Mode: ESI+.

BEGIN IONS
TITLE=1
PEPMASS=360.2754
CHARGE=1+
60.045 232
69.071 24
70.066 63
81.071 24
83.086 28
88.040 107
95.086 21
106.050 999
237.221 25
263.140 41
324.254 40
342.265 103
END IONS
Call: C19H38NO5+; most likely C19H37NO5 as [M+H]+. No structure assigned. Class: Carboxylic acids and derivatives. Confidence 0.96. Retention time: 13.6 min.
Assigned peaks: 60.045: C2H6NO+; 70.066: C4H8N+; 88.040: C3H6NO2+; 106.050: C3H8NO3+; 342.265: C19H36NO4+ (H2O lost)

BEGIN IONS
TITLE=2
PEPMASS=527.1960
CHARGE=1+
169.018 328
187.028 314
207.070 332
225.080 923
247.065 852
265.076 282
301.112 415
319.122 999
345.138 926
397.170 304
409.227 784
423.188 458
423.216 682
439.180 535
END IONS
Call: No confident match or formula. Retention time: 13.4 min.

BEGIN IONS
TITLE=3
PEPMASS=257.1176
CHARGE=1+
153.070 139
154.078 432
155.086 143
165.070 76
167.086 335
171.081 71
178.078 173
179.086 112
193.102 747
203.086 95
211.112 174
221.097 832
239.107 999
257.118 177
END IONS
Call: The ion is C16H17O3+. Confidence 0.99. Retention time: 13.4 min.
Assigned peaks: 153.070: C12H9+; 154.078: C12H10+•; 155.086: C12H11+; 165.070: C13H9+ (C3H8O3 lost); 167.086: C13H11+ (C3H6O3 lost); 171.081: C12H11O+ (C4H6O2 lost); 178.078: C14H10+•; 179.086: C14H11+ (C2H6O3 lost); 193.102: C15H13+ (CH2O2 + H2O lost); 203.086: C16H11+ (3 H2O lost); 211.112: C15H15O+ (CH2O2 lost); 221.097: C16H13O+ (2 H2O lost); 239.107: C16H15O2+ (H2O lost); 257.118: precursor

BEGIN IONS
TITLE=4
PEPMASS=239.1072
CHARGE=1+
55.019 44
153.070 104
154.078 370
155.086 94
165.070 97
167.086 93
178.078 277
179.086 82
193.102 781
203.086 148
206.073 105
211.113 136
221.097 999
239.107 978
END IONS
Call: The ion is C16H15O2+. Confidence 0.99. Retention time: 13.4 min.
Assigned peaks: 55.019: C3H3O+; 153.070: C12H9+ (C4H6O2 lost); 154.078: C12H10+•; 155.086: C12H11+ (C4H4O2 lost); 165.070: C13H9+ (C3H6O2 lost); 167.086: C13H11+ (C3H4O2 lost); 178.078: C14H10+•; 179.086: C14H11+ (C2H4O2 lost); 193.102: C15H13+ (CH2O2 lost); 203.086: C16H11+ (2 H2O lost); 206.073: C15H10O+•; 211.113: C15H15O+ (CO lost); 221.097: C16H13O+ (H2O lost); 239.107: precursor

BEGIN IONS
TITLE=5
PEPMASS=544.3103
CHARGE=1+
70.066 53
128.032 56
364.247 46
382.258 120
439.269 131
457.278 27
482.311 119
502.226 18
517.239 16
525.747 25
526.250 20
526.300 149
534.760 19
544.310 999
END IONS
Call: C25H47NNaO10+; most likely C25H47NO10 as [M+Na]+. No structure assigned. Class: Fatty Acyls. Confidence 0.96. Retention time: 13.6 min.
Assigned peaks: 70.066: C4H8N+; 128.032: C3H7NNaO3+; 364.247: C19H35NNaO4+; 382.258: C19H37NNaO5+; 439.269: C22H40NaO7+; 457.278: C22H42NaO8+ (C3H5NO2 lost); 482.311: C24H45NNaO7+ (CH2O3 lost); 526.300: C25H45NNaO9+ (H2O lost); 544.310: precursor
Ranked candidates for C25H47NO10 [M+Na]+: O=C(CCCCCCCCCCCCCCCOC1OC(CO)C(O)C(O)C1O)NC(CO)C(=O)O (in silico) 0.11; none of these 0.89

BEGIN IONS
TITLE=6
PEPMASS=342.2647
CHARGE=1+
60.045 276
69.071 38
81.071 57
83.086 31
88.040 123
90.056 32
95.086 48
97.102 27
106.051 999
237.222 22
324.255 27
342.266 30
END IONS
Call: The ion is C19H36NO4+. Class: Carboxylic acids and derivatives. Confidence 1.00. Retention time: 13.5 min.
Assigned peaks: 60.045: C2H6NO+; 81.071: C6H9+; 88.040: C3H6NO2+; 95.086: C7H11+; 106.051: C3H8NO3+; 342.266: precursor

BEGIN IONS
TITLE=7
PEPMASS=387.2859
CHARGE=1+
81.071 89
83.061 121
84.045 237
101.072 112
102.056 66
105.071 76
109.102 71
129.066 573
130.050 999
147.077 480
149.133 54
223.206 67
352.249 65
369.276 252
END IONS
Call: C20H39N2O5+; most likely C20H38N2O5 as [M+H]+. No structure assigned. Class: Carboxylic acids and derivatives. Confidence 0.96. Retention time: 13.6 min.
Assigned peaks: 81.071: C6H9+; 83.061: C4H7N2+; 84.045: C4H6NO+; 101.072: C4H9N2O+; 102.056: C4H8NO2+; 105.071: C8H9+; 109.102: C8H13+; 129.066: C5H9N2O2+; 130.050: C5H8NO3+; 147.077: C5H11N2O3+; 149.133: C11H17+; 223.206: C15H27O+; 352.249: C20H34NO4+ (H2O + NH3 lost); 369.276: C20H37N2O4+ (H2O lost)

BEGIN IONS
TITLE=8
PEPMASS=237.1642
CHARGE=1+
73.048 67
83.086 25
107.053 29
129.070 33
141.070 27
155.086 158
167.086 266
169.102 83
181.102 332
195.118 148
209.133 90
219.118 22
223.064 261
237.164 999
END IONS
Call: The ion is C18H21+. Confidence 0.96. Retention time: 13.5 min.
Assigned peaks: 83.086: C6H11+; 129.070: C10H9+; 141.070: C11H9+ (C7H12 lost); 155.086: C12H11+ (C6H10 lost); 167.086: C13H11+ (C5H10 lost); 169.102: C13H13+ (C5H8 lost); 181.102: C14H13+ (C4H8 lost); 195.118: C15H15+ (C3H6 lost); 209.133: C16H17+ (C2H4 lost); 237.164: precursor

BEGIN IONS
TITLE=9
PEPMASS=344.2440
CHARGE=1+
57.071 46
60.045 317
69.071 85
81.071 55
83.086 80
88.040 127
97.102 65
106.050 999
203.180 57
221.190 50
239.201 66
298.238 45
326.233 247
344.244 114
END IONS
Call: C18H34NO5+; most likely C18H33NO5 as [M+H]+. No structure assigned. Confidence 0.97. Retention time: 13.3 min.
Assigned peaks: 57.071: C4H9+; 60.045: C2H6NO+; 69.071: C5H9+; 81.071: C6H9+; 83.086: C6H11+; 88.040: C3H6NO2+; 97.102: C7H13+; 106.050: C3H8NO3+; 203.180: C15H23+; 221.190: C15H25O+; 239.201: C15H27O2+; 298.238: C17H32NO3+ (CH2O2 lost); 326.233: C18H32NO4+ (H2O lost); 344.244: precursor

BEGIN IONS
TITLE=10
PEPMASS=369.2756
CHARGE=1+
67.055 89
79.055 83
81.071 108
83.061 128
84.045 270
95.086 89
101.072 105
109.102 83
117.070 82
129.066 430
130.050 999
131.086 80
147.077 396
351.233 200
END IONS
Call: The ion is C20H37N2O4+. Class: Carboxylic acids and derivatives. Confidence 0.97. May be an in-source fragment of scan 7. Retention time: 13.6 min.
Assigned peaks: 67.055: C5H7+; 79.055: C6H7+; 81.071: C6H9+; 83.061: C4H7N2+; 84.045: C4H6NO+; 95.086: C7H11+; 101.072: C4H9N2O+; 109.102: C8H13+; 117.070: C9H9+; 129.066: C5H9N2O2+; 130.050: C5H8NO3+; 131.086: C10H11+; 147.077: C5H11N2O3+

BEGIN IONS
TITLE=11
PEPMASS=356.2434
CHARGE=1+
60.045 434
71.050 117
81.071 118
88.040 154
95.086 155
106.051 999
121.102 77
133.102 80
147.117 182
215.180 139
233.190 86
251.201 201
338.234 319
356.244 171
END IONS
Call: C19H34NO5+; most likely C19H33NO5 as [M+H]+. No structure assigned. Confidence 0.90. Retention time: 13.5 min.
Assigned peaks: 60.045: C2H6NO+; 71.050: C4H7O+; 81.071: C6H9+; 88.040: C3H6NO2+; 95.086: C7H11+; 106.051: C3H8NO3+; 121.102: C9H13+; 133.102: C10H13+; 147.117: C11H15+; 215.180: C16H23+; 233.190: C16H25O+; 251.201: C16H27O2+; 338.234: C19H32NO4+ (H2O lost); 356.244: precursor

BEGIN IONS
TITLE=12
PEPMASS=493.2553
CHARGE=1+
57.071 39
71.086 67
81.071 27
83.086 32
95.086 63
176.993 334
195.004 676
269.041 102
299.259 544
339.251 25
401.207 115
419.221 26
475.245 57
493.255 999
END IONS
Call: Lipid LPG 15:0 (C21H43O9P, [M+Na]+); chains and positions are not fixed. Confidence 0.93. Retention time: 13.6 min.
Assigned peaks: 57.071: C4H9+; 71.086: C5H11+; 83.086: C6H11+; 95.086: C7H11+; 176.993: C3H7NaO5P+; 195.004: C3H9NaO6P+; 269.041: C6H15NaO8P+; 299.259: C18H35O3+; 475.245: C21H41NaO8P+ (H2O lost); 493.255: precursor

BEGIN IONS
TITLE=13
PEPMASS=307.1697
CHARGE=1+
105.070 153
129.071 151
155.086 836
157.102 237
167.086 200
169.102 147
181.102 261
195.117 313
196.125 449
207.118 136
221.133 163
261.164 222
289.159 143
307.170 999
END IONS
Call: The ion is C21H23O2+. Confidence 1.00. Retention time: 13.5 min.
Assigned peaks: 105.070: C8H9+; 129.071: C10H9+; 155.086: C12H11+; 157.102: C12H13+; 167.086: C13H11+; 169.102: C13H13+; 181.102: C14H13+; 195.117: C15H15+; 196.125: C15H16+•; 207.118: C16H15+; 221.133: C17H17+ (C4H6O2 lost); 261.164: C20H21+ (CH2O2 lost); 289.159: C21H21O+ (H2O lost); 307.170: precursor

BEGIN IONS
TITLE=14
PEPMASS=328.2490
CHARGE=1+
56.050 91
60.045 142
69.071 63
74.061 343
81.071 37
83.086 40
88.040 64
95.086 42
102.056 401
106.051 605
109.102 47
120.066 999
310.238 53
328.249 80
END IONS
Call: C18H34NO4+; most likely C18H33NO4 as [M+H]+. No structure assigned. Class: Carboxylic acids and derivatives. Confidence 0.96. Retention time: 13.4 min.
Assigned peaks: 56.050: C3H6N+; 60.045: C2H6NO+; 69.071: C5H9+; 74.061: C3H8NO+; 83.086: C6H11+; 88.040: C3H6NO2+; 95.086: C7H11+; 102.056: C4H8NO2+; 106.051: C3H8NO3+; 109.102: C8H13+; 120.066: C4H10NO3+; 310.238: C18H32NO3+ (H2O lost); 328.249: precursor

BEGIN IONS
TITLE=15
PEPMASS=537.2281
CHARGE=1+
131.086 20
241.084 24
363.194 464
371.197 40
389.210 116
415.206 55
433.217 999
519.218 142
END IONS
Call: Unassigned. Retention time: 13.4 min.

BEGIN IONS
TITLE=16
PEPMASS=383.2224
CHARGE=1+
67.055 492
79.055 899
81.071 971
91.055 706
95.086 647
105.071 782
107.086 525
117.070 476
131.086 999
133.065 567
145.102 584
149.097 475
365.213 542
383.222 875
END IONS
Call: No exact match. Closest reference: Bufarenogin, CC12CCC(O)CC1CCC1C2C(=O)C(O)C2(C)C(c3ccc(=O)oc3)CCC12O ([M+H]+ 417.2272), shifted by -34.0055 (-H2O2). Ion C24H31O4+, neutral C24H30O4. Probably H2O2 fewer; the site is not known. The link is tentative. Retention time: 13.6 min.
Assigned peaks: 67.055: C5H7+; 79.055: C6H7+; 81.071: C6H9+; 91.055: C7H7+; 95.086: C7H11+; 105.071: C8H9+; 107.086: C8H11+; 117.070: C9H9+; 131.086: C10H11+; 133.065: C9H9O+; 145.102: C11H13+; 149.097: C10H13O+; 365.213: C24H29O3+ (H2O lost); 383.222: precursor

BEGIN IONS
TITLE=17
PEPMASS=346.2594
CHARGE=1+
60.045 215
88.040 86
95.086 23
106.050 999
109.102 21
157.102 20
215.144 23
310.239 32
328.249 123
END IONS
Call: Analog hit: 3-hydroxyhexadecanoyl serine | CCCCCCCCCCCCCC(O)CC(=O)NC(CO)C(=O)O | [M+H]+ | delta -14.0157 | -CH2. Formula C18H35NO5, [M+H]+. Suggests one CH2 fewer (demethylated form or lower homolog). Retention time: 13.7 min.
Assigned peaks: 60.045: C2H6NO+; 88.040: C3H6NO2+; 95.086: C7H11+; 106.050: C3H8NO3+; 109.102: C8H13+; 310.239: C18H32NO3+ (2 H2O lost); 328.249: C18H34NO4+ (H2O lost)

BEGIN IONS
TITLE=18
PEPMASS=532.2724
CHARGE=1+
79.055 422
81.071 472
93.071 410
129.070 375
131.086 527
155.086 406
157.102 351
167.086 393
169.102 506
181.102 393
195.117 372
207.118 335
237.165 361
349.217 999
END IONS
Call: Precursor ion composition C29H39FNO7+; no structure assigned. Retention time: 13.4 min.
Assigned peaks: 81.071: C6H9+; 129.070: C10H9+; 131.086: C10H11+; 155.086: C12H11+; 157.102: C12H13+; 167.086: C13H11+; 169.102: C13H13+; 181.102: C14H13+; 195.117: C15H15+; 207.118: C16H15+; 237.165: C18H21+; 349.217: C24H29O2+

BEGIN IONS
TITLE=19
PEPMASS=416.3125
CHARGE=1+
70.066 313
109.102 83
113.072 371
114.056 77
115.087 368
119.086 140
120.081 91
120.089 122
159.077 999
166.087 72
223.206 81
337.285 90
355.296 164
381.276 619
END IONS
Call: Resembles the [M+H]+ spectrum of 3-hydroxyhexadecanoyl citrulline (CCCCCCCCCCCCCC(O)CC(=O)NC(CCCNC(N)=O)C(=O)O, m/z 430.3275); the precursor differs by -CH2. That gives C21H41N3O5 ([M+H]+). The scaffold is a hypothesis. Retention time: 13.5 min.
Assigned peaks: 70.066: C4H8N+; 109.102: C8H13+; 113.072: C5H9N2O+; 114.056: C5H8NO2+; 115.087: C5H11N2O+; 159.077: C6H11N2O3+; 223.206: C15H27O+; 337.285: C20H37N2O2+ (CH5NO3 lost); 381.276: C21H37N2O4+ (H2O + NH3 lost)

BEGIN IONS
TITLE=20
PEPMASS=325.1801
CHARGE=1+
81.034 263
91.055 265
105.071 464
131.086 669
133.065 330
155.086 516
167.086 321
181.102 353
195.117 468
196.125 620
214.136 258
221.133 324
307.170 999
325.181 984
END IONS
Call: The ion is C21H25O3+. Confidence 0.99. Retention time: 13.4 min.
Assigned peaks: 81.034: C5H5O+; 91.055: C7H7+; 105.071: C8H9+; 131.086: C10H11+; 133.065: C9H9O+; 155.086: C12H11+; 167.086: C13H11+; 181.102: C14H13+; 195.117: C15H15+; 196.125: C15H16+•; 214.136: C15H18O+•; 221.133: C17H17+; 307.170: C21H23O2+ (H2O lost); 325.181: precursor

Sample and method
Organism or sample type: Bacillus amyloliquefaciens
MS platform: Q Exactive
Preparation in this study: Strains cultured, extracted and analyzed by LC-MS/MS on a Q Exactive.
Strain: GZYCT-4
Dataset: Tiny Earth JGI strains Batch 1
Tags: Tiny Earth, JGI, Antibiotic Discovery
